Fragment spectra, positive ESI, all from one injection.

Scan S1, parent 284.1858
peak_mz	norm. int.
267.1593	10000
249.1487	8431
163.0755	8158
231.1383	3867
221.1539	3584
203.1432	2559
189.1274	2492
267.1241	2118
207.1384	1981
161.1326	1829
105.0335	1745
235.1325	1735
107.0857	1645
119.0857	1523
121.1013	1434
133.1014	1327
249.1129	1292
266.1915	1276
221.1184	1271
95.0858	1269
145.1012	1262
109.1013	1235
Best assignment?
Ion C15H26NO4+, likely [M+NH4]+ of C15H22O4; structure open. RT 460 s.
Assigned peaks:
- 95.0858: C7H11+
- 105.0335: C7H5O+
- 107.0857: C8H11+
- 109.1013: C8H13+
- 119.0857: C9H11+
- 121.1013: C9H13+
- 133.1014: C10H13+
- 145.1012: C11H13+
- 161.1326: C12H17+
- 189.1274: C13H17O+ (C2H9NO3 lost)
- 203.1432: C14H19O+ (CH7NO3 lost)
- 207.1384: C13H19O2+ (C2H7NO2 lost)
- 221.1184: C13H17O3+ (C2H9NO lost)
- 221.1539: C14H21O2+ (CH5NO2 lost)
- 231.1383: C15H19O2+ (2 H2O + NH3 lost)
- 235.1325: C14H19O3+ (CH7NO lost)
- 249.1487: C15H21O3+ (H2O + NH3 lost)
- 267.1593: C15H23O4+ (NH3 lost)

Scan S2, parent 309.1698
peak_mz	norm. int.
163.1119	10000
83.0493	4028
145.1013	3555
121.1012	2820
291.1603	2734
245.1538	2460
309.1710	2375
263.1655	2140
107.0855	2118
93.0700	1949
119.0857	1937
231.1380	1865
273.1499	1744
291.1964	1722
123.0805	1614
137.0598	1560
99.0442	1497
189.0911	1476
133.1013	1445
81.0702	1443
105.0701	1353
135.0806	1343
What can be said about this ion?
Composition C17H25O5+; not identified further. RT 462 s.
Assigned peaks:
- 81.0702: C6H9+
- 83.0493: C5H7O+
- 93.0700: C7H9+
- 99.0442: C5H7O2+
- 105.0701: C8H9+
- 107.0855: C8H11+
- 119.0857: C9H11+
- 121.1012: C9H13+
- 123.0805: C8H11O+
- 133.1013: C10H13+
- 135.0806: C9H11O+
- 137.0598: C8H9O2+
- 145.1013: C11H13+
- 163.1119: C11H15O+
- 189.0911: C12H13O2+
- 231.1380: C15H19O2+ (C2H6O3 lost)
- 245.1538: C16H21O2+ (CH2O2 + H2O lost)
- 291.1603: C17H23O4+ (H2O lost)
- 309.1710: C17H25O5+ precursor

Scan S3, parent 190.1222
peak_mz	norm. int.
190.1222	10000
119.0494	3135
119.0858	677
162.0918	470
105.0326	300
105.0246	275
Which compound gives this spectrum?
Ion C12H16NO+, likely [M+H]+ of C12H15NO; structure open. RT 474 s.
Assigned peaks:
- 105.0326: C7H5O+ (C5H11N lost)
- 119.0494: C8H7O+ (C4H9N lost)
- 119.0858: C9H11+ (C3H5NO lost)
- 162.0918: C10H12NO+ (C2H4 lost)
- 190.1222: C12H16NO+ precursor

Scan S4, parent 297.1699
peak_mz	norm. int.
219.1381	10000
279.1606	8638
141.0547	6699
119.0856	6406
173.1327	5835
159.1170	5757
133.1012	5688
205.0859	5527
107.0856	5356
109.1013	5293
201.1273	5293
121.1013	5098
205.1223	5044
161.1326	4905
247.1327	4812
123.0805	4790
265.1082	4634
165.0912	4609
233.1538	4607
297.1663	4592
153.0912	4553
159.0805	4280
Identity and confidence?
Ion C16H25O5+, likely [M+H]+ of C16H24O5; structure open. RT 461 s.
Assigned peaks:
- 107.0856: C8H11+
- 109.1013: C8H13+
- 119.0856: C9H11+
- 121.1013: C9H13+
- 123.0805: C8H11O+
- 133.1012: C10H13+
- 141.0547: C7H9O3+
- 153.0912: C9H13O2+
- 159.0805: C11H11O+
- 159.1170: C12H15+
- 161.1326: C12H17+
- 165.0912: C10H13O2+
- 173.1327: C13H17+
- 201.1273: C14H17O+ (C2H8O4 lost)
- 205.1223: C13H17O2+ (C3H8O3 lost)
- 219.1381: C14H19O2+ (C2H6O3 lost)
- 233.1538: C15H21O2+ (CH2O2 + H2O lost)
- 247.1327: C15H19O3+ (CH6O2 lost)

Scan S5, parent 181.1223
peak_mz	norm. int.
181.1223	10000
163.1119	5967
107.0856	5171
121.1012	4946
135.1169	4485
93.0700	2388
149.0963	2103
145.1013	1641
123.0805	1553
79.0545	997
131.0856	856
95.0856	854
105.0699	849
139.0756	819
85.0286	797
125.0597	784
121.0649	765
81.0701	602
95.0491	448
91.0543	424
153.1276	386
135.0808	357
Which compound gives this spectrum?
Composition C11H17O2+; not identified further. Class: Benzofurans. RT 460 s.
Assigned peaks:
- 79.0545: C6H7+
- 81.0701: C6H9+
- 85.0286: C4H5O2+ (C7H12 lost)
- 91.0543: C7H7+ (C4H10O2 lost)
- 93.0700: C7H9+ (C4H8O2 lost)
- 95.0491: C6H7O+ (C5H10O lost)
- 95.0856: C7H11+ (C4H6O2 lost)
- 105.0699: C8H9+ (C3H8O2 lost)
- 107.0856: C8H11+ (C3H6O2 lost)
- 121.0649: C8H9O+ (C3H8O lost)
- 121.1012: C9H13+ (C2H4O2 lost)
- 123.0805: C8H11O+ (C3H6O lost)
- 125.0597: C7H9O2+ (C4H8 lost)
- 131.0856: C10H11+ (CH6O2 lost)
- 135.0808: C9H11O+ (C2H6O lost)
- 135.1169: C10H15+ (CH2O2 lost)
- 139.0756: C8H11O2+ (C3H6 lost)
- 145.1013: C11H13+ (2 H2O lost)
- 149.0963: C10H13O+ (CH4O lost)
- 153.1276: C10H17O+ (CO lost)
- 163.1119: C11H15O+ (H2O lost)
- 181.1223: C11H17O2+ precursor

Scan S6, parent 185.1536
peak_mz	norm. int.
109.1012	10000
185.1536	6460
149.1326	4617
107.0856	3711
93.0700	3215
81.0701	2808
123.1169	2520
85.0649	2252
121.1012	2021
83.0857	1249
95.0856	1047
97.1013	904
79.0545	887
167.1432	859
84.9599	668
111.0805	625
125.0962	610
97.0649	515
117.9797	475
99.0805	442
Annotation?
Ion C11H21O2+, likely [M+H]+ of C11H20O2; structure open. RT 462 s.
Assigned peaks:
- 79.0545: C6H7+
- 81.0701: C6H9+
- 83.0857: C6H11+
- 85.0649: C5H9O+
- 93.0700: C7H9+ (C4H12O2 lost)
- 95.0856: C7H11+ (C4H10O2 lost)
- 97.0649: C6H9O+ (C5H12O lost)
- 97.1013: C7H13+ (C4H8O2 lost)
- 99.0805: C6H11O+ (C5H10O lost)
- 107.0856: C8H11+ (C3H10O2 lost)
- 109.1012: C8H13+ (C3H8O2 lost)
- 111.0805: C7H11O+ (C4H10O lost)
- 121.1012: C9H13+ (C2H8O2 lost)
- 123.1169: C9H15+ (C2H6O2 lost)
- 125.0962: C8H13O+ (C3H8O lost)
- 149.1326: C11H17+ (2 H2O lost)
- 167.1432: C11H19O+ (H2O lost)
- 185.1536: C11H21O2+ precursor

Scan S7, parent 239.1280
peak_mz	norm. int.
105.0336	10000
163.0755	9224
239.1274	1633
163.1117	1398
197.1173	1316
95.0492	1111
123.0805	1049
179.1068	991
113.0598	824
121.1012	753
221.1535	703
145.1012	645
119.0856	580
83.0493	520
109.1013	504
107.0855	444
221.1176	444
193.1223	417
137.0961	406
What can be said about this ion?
Ion C13H19O4+, likely [M+H]+ of C13H18O4; structure open. Class: Benzene and substituted derivatives. RT 464 s.
Assigned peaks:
- 83.0493: C5H7O+
- 95.0492: C6H7O+
- 105.0336: C7H5O+
- 107.0855: C8H11+
- 109.1013: C8H13+
- 113.0598: C6H9O2+
- 119.0856: C9H11+
- 121.1012: C9H13+
- 123.0805: C8H11O+
- 137.0961: C9H13O+
- 145.1012: C11H13+ (C2H6O4 lost)
- 163.0755: C10H11O2+ (C3H8O2 lost)
- 163.1117: C11H15O+ (C2H4O3 lost)
- 179.1068: C11H15O2+ (C2H4O2 lost)
- 193.1223: C12H17O2+ (CH2O2 lost)
- 197.1173: C11H17O3+ (C2H2O lost)
- 221.1176: C13H17O3+ (H2O lost)
- 239.1274: C13H19O4+ precursor

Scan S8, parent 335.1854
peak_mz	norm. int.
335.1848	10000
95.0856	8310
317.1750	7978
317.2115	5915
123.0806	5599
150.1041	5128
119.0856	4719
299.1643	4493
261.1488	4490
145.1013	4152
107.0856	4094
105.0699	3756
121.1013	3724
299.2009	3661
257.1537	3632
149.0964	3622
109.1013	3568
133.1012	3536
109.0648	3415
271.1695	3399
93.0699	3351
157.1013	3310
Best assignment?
Composition C19H27O5+; not identified further. RT 467 s.
Assigned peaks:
- 93.0699: C7H9+
- 95.0856: C7H11+
- 105.0699: C8H9+
- 107.0856: C8H11+
- 109.0648: C7H9O+
- 109.1013: C8H13+
- 119.0856: C9H11+
- 121.1013: C9H13+
- 123.0806: C8H11O+
- 133.1012: C10H13+
- 145.1013: C11H13+
- 149.0964: C10H13O+
- 150.1041: C10H14O+•
- 157.1013: C12H13+
- 257.1537: C17H21O2+ (C2H6O3 lost)
- 261.1488: C16H21O3+ (C3H6O2 lost)
- 271.1695: C18H23O2+ (CH2O2 + H2O lost)
- 299.1643: C19H23O3+ (2 H2O lost)
- 317.1750: C19H25O4+ (H2O lost)
- 335.1848: C19H27O5+ precursor

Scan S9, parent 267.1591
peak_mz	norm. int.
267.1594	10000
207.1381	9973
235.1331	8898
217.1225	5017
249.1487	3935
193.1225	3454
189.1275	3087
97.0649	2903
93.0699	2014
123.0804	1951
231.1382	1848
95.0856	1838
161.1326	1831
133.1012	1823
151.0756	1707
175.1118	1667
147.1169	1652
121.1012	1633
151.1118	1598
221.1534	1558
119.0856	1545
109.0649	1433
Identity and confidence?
Composition C15H23O4+; not identified further. RT 470 s.
Assigned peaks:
- 93.0699: C7H9+
- 95.0856: C7H11+
- 97.0649: C6H9O+
- 109.0649: C7H9O+
- 119.0856: C9H11+
- 121.1012: C9H13+
- 123.0804: C8H11O+
- 133.1012: C10H13+
- 147.1169: C11H15+
- 151.0756: C9H11O2+
- 151.1118: C10H15O+
- 161.1326: C12H17+
- 175.1118: C12H15O+ (C3H8O3 lost)
- 189.1275: C13H17O+ (C2H6O3 lost)
- 193.1225: C12H17O2+ (C3H6O2 lost)
- 207.1381: C13H19O2+ (C2H4O2 lost)
- 217.1225: C14H17O2+ (CH6O2 lost)
- 221.1534: C14H21O2+ (CH2O2 lost)
- 231.1382: C15H19O2+ (2 H2O lost)
- 235.1331: C14H19O3+ (CH4O lost)
- 249.1487: C15H21O3+ (H2O lost)
- 267.1594: C15H23O4+ precursor

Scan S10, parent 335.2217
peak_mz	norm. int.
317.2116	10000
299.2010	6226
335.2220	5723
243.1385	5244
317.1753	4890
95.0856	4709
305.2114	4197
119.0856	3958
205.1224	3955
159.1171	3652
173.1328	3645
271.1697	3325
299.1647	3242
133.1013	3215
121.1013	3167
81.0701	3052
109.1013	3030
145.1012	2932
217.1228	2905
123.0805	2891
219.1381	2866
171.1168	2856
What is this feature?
Composition C20H31O4+; not identified further. RT 472 s.
Assigned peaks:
- 81.0701: C6H9+
- 95.0856: C7H11+
- 109.1013: C8H13+
- 119.0856: C9H11+
- 121.1013: C9H13+
- 123.0805: C8H11O+
- 133.1013: C10H13+
- 145.1012: C11H13+
- 159.1171: C12H15+
- 171.1168: C13H15+
- 173.1328: C13H17+
- 205.1224: C13H17O2+
- 217.1228: C14H17O2+
- 219.1381: C14H19O2+
- 271.1697: C18H23O2+ (C2H8O2 lost)
- 299.2010: C20H27O2+ (2 H2O lost)
- 305.2114: C19H29O3+ (CH2O lost)
- 317.2116: C20H29O3+ (H2O lost)
- 335.2220: C20H31O4+ precursor

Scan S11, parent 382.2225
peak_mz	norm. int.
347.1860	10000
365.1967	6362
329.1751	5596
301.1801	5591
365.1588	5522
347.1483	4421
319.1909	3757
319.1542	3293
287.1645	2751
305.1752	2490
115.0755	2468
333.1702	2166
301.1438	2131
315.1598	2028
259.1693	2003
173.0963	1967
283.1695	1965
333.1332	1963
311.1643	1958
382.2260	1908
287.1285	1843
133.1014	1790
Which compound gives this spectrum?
Ion C20H32NO6+, likely [M+NH4]+ of C20H28O6; structure open. RT 461 s.
Assigned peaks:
- 115.0755: C6H11O2+
- 133.1014: C10H13+
- 173.0963: C12H13O+
- 259.1693: C17H23O2+
- 283.1695: C19H23O2+ (CH9NO4 lost)
- 287.1285: C17H19O4+ (C3H13NO2 lost)
- 287.1645: C18H23O3+ (C2H9NO3 lost)
- 301.1438: C18H21O4+ (C2H11NO2 lost)
- 301.1801: C19H25O3+ (CH7NO3 lost)
- 305.1752: C18H25O4+ (C2H7NO2 lost)
- 311.1643: C20H23O3+ (H9NO3 lost)
- 315.1598: C19H23O4+ (CH9NO2 lost)
- 319.1542: C18H23O5+ (C2H9NO lost)
- 319.1909: C19H27O4+ (CH5NO2 lost)
- 329.1751: C20H25O4+ (2 H2O + NH3 lost)
- 333.1702: C19H25O5+ (CH7NO lost)
- 347.1860: C20H27O5+ (H2O + NH3 lost)
- 365.1967: C20H29O6+ (NH3 lost)
- 382.2260: C20H32NO6+ precursor

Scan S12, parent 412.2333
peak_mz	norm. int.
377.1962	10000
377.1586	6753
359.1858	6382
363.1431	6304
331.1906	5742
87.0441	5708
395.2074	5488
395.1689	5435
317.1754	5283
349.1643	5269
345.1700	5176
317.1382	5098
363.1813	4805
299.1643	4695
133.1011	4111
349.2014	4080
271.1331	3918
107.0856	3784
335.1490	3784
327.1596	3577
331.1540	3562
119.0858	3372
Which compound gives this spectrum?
Ion C21H34NO7+, likely [M+NH4]+ of C21H30O7; structure open. RT 467 s.
Assigned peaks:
- 87.0441: C4H7O2+
- 107.0856: C8H11+
- 119.0858: C9H11+
- 133.1011: C10H13+
- 299.1643: C19H23O3+
- 317.1382: C18H21O5+ (C3H13NO2 lost)
- 317.1754: C19H25O4+ (C2H9NO3 lost)
- 327.1596: C20H23O4+ (CH11NO3 lost)
- 331.1540: C19H23O5+ (C2H11NO2 lost)
- 331.1906: C20H27O4+ (CH7NO3 lost)
- 335.1490: C18H23O6+ (C3H11NO lost)
- 345.1700: C20H25O5+ (CH9NO2 lost)
- 349.1643: C19H25O6+ (C2H9NO lost)
- 349.2014: C20H29O5+ (CH5NO2 lost)
- 359.1858: C21H27O5+ (2 H2O + NH3 lost)
- 363.1813: C20H27O6+ (CH7NO lost)
- 377.1962: C21H29O6+ (H2O + NH3 lost)
- 395.2074: C21H31O7+ (NH3 lost)

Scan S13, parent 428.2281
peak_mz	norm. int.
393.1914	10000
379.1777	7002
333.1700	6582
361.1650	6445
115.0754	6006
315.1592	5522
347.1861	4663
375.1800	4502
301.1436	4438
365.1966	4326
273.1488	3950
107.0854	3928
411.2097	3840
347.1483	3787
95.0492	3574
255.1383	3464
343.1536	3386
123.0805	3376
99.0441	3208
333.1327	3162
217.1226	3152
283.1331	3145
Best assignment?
Ion C21H34NO8+, likely [M+NH4]+ of C21H30O8; structure open. RT 470 s.
Assigned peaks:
- 95.0492: C6H7O+
- 99.0441: C5H7O2+
- 107.0854: C8H11+
- 115.0754: C6H11O2+
- 123.0805: C8H11O+
- 217.1226: C14H17O2+
- 283.1331: C18H19O3+
- 301.1436: C18H21O4+
- 315.1592: C19H23O4+
- 333.1327: C18H21O6+ (C3H13NO2 lost)
- 333.1700: C19H25O5+ (C2H9NO3 lost)
- 343.1536: C20H23O5+ (CH11NO3 lost)
- 347.1483: C19H23O6+ (C2H11NO2 lost)
- 347.1861: C20H27O5+ (CH7NO3 lost)
- 361.1650: C20H25O6+ (CH9NO2 lost)
- 365.1966: C20H29O6+ (CH5NO2 lost)
- 375.1800: C21H27O6+ (2 H2O + NH3 lost)
- 393.1914: C21H29O7+ (H2O + NH3 lost)

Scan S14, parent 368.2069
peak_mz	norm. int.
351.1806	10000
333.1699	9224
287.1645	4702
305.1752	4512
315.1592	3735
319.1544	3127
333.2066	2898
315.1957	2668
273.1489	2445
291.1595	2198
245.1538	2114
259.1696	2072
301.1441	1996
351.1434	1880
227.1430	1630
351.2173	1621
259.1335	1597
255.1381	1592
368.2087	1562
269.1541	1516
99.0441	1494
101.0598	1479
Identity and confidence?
Ion C19H30NO6+, likely [M+NH4]+ of C19H26O6; structure open. RT 465 s.
Assigned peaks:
- 99.0441: C5H7O2+
- 101.0598: C5H9O2+
- 227.1430: C16H19O+
- 245.1538: C16H21O2+
- 255.1381: C17H19O2+
- 259.1335: C16H19O3+
- 259.1696: C17H23O2+
- 269.1541: C18H21O2+ (CH9NO4 lost)
- 273.1489: C17H21O3+ (C2H9NO3 lost)
- 287.1645: C18H23O3+ (CH7NO3 lost)
- 291.1595: C17H23O4+ (C2H7NO2 lost)
- 301.1441: C18H21O4+ (CH9NO2 lost)
- 305.1752: C18H25O4+ (CH5NO2 lost)
- 315.1592: C19H23O4+ (2 H2O + NH3 lost)
- 319.1544: C18H23O5+ (CH7NO lost)
- 333.1699: C19H25O5+ (H2O + NH3 lost)
- 351.1806: C19H27O6+ (NH3 lost)
- 368.2087: C19H30NO6+ precursor

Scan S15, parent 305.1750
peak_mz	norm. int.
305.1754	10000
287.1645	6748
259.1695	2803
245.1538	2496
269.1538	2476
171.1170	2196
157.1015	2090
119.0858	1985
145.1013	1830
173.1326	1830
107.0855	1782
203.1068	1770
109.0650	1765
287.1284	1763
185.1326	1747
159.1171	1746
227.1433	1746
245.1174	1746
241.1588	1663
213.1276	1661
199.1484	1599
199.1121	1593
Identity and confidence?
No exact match. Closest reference: parthenolide, C=C1C(=O)OC2C1CCC(C)=CCCC1(C)OC21 ([M+H]+ 249.1485), shifted by +56.0262 (+C3H4O). (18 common, 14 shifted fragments) Ion C18H25O4+, neutral C18H24O4. Treat the relationship as a lead only. May be an in-source fragment of S11. RT 461 s.
Assigned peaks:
- 107.0855: C8H11+
- 109.0650: C7H9O+
- 119.0858: C9H11+
- 145.1013: C11H13+
- 157.1015: C12H13+
- 159.1171: C12H15+
- 171.1170: C13H15+
- 185.1326: C14H17+
- 199.1121: C14H15O+
- 203.1068: C13H15O2+
- 213.1276: C15H17O+ (C3H8O3 lost)
- 227.1433: C16H19O+ (C2H6O3 lost)
- 241.1588: C17H21O+ (CH2O2 + H2O lost)
- 245.1174: C15H17O3+ (C3H8O lost)
- 245.1538: C16H21O2+ (C2H4O2 lost)
- 259.1695: C17H23O2+ (CH2O2 lost)
- 269.1538: C18H21O2+ (2 H2O lost)
- 287.1645: C18H23O3+ (H2O lost)
- 305.1754: C18H25O4+ precursor

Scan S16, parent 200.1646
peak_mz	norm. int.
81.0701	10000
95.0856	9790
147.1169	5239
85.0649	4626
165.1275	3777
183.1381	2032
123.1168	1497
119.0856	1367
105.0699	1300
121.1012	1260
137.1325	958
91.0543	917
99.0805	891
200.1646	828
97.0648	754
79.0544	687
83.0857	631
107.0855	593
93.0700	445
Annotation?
Composition C11H22NO2+; not identified further. RT 463 s.
Assigned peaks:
- 79.0544: C6H7+
- 81.0701: C6H9+
- 83.0857: C6H11+
- 85.0649: C5H9O+
- 91.0543: C7H7+
- 93.0700: C7H9+
- 95.0856: C7H11+
- 97.0648: C6H9O+
- 99.0805: C6H11O+
- 105.0699: C8H9+ (C3H13NO2 lost)
- 107.0855: C8H11+ (C3H11NO2 lost)
- 119.0856: C9H11+ (C2H11NO2 lost)
- 121.1012: C9H13+ (C2H9NO2 lost)
- 123.1168: C9H15+ (C2H7NO2 lost)
- 137.1325: C10H17+ (CH5NO2 lost)
- 147.1169: C11H15+ (2 H2O + NH3 lost)
- 165.1275: C11H17O+ (H2O + NH3 lost)
- 183.1381: C11H19O2+ (NH3 lost)
- 200.1646: C11H22NO2+ precursor

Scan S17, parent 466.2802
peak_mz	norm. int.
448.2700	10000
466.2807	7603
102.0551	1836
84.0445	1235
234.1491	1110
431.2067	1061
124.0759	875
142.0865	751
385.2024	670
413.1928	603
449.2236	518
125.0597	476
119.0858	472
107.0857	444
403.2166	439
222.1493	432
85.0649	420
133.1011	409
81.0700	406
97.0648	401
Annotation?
Composition C25H40NO7+; not identified further. RT 459 s.
Assigned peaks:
- 81.0700: C6H9+
- 84.0445: C4H6NO+
- 85.0649: C5H9O+
- 97.0648: C6H9O+
- 102.0551: C4H8NO2+
- 107.0857: C8H11+
- 119.0858: C9H11+
- 124.0759: C7H10NO+
- 125.0597: C7H9O2+
- 133.1011: C10H13+
- 142.0865: C7H12NO2+
- 222.1493: C13H20NO2+
- 234.1491: C14H20NO2+
- 385.2024: C23H29O5+ (C2H11NO2 lost)
- 448.2700: C25H38NO6+ (H2O lost)
- 466.2807: C25H40NO7+ precursor

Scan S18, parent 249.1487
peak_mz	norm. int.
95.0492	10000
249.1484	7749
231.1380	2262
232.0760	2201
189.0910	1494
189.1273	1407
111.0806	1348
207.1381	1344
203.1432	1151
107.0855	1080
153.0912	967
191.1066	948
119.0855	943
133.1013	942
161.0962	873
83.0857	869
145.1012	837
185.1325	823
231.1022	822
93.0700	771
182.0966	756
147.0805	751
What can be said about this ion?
Composition C15H21O3+; not identified further. RT 467 s.
Assigned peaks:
- 83.0857: C6H11+
- 93.0700: C7H9+
- 95.0492: C6H7O+
- 107.0855: C8H11+
- 111.0806: C7H11O+
- 119.0855: C9H11+
- 133.1013: C10H13+
- 145.1012: C11H13+
- 147.0805: C10H11O+
- 153.0912: C9H13O2+ (C6H8O lost)
- 161.0962: C11H13O+ (C4H8O2 lost)
- 185.1325: C14H17+ (CH2O2 + H2O lost)
- 189.0910: C12H13O2+ (C3H8O lost)
- 189.1273: C13H17O+ (C2H4O2 lost)
- 191.1066: C12H15O2+ (C3H6O lost)
- 203.1432: C14H19O+ (CH2O2 lost)
- 207.1381: C13H19O2+ (C2H2O lost)
- 231.1380: C15H19O2+ (H2O lost)
- 249.1484: C15H21O3+ precursor

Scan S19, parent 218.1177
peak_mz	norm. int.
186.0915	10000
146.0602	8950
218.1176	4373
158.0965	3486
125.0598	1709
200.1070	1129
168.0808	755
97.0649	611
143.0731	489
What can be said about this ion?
Ion C13H16NO2+, likely [M+H]+ of C13H15NO2; structure open. RT 468 s.
Assigned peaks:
- 97.0649: C6H9O+
- 125.0598: C7H9O2+ (C6H7N lost)
- 146.0602: C9H8NO+ (C4H8O lost)
- 158.0965: C11H12N+ (C2H4O2 lost)
- 168.0808: C12H10N+ (CH6O2 lost)
- 186.0915: C12H12NO+ (CH4O lost)
- 200.1070: C13H14NO+ (H2O lost)
- 218.1176: C13H16NO2+ precursor

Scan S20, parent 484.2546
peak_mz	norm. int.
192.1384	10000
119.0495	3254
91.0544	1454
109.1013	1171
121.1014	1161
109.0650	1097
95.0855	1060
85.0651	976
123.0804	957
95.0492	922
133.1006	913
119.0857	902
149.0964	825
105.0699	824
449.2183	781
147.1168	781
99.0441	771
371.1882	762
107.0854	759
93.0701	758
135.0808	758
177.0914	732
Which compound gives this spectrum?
Composition C24H38NO9+; not identified further. RT 474 s.
Assigned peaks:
- 85.0651: C5H9O+
- 91.0544: C7H7+
- 93.0701: C7H9+
- 95.0492: C6H7O+
- 95.0855: C7H11+
- 99.0441: C5H7O2+
- 105.0699: C8H9+
- 107.0854: C8H11+
- 109.0650: C7H9O+
- 109.1013: C8H13+
- 119.0495: C8H7O+
- 119.0857: C9H11+
- 121.1014: C9H13+
- 123.0804: C8H11O+
- 133.1006: C10H13+
- 135.0808: C9H11O+
- 147.1168: C11H15+
- 149.0964: C10H13O+
- 177.0914: C11H13O2+
- 192.1384: C12H18NO+
- 449.2183: C24H33O8+ (H2O + NH3 lost)

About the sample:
Source given for the study: environmental samples
Instrument: Q Exactive
Study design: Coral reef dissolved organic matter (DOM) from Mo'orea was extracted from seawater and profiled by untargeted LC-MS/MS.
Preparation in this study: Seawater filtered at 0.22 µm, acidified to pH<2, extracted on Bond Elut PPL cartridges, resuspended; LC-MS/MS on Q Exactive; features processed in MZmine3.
Sample: method: Q Exactive LC-MS/MS, PPL extract; setting: coral reef, Mo'orea; material: seawater DOM (PPL extract)
Study: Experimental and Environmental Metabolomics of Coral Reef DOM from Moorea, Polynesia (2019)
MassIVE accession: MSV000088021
